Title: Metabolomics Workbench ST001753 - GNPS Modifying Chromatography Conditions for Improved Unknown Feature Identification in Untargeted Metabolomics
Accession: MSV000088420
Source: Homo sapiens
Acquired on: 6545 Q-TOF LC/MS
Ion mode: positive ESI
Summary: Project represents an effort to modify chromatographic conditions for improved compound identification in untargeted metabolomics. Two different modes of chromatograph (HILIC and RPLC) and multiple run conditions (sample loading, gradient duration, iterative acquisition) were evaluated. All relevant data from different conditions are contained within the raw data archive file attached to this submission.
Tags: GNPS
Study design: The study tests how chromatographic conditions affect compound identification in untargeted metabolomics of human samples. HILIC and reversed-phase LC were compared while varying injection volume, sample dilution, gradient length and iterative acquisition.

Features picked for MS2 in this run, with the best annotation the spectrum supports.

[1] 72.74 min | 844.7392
81.0695:2 261.2194:3 263.2346:5 545.4542:9[C35H61O4+] 547.4705:100[C35H63O4+] 548.4738:12 549.4850:4 573.4868:16[C37H65O4+] 574.4893:3 575.5032:3 599.5008:40[C39H67O4+] 600.5054:10 601.5204:4[C39H69O4+] 827.7101:18[C53H95O6+] 828.7152:5 844.7378:45[C53H98NO6+ (precursor)]
Level 3: TG 50:4 | C53H94O6 | [M+NH4]+.

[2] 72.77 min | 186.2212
41.0389:21[C3H5+] 57.0698:28[C4H9+] 74.0972:9[C4H12N+] 96.9525:1 107.9874:1 111.9881:3 128.1402:1 130.1592:52[C8H20N+] 143.0721:2 186.2210:100[C12H28N+ (precursor)]
Composition C12H28N+; not identified further. Likely class: Organonitrogen compounds. Estimated probability 1.00.

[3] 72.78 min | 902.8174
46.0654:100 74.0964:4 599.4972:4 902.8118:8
Composition C57H108NO6+; not identified further. Estimated probability 0.99.
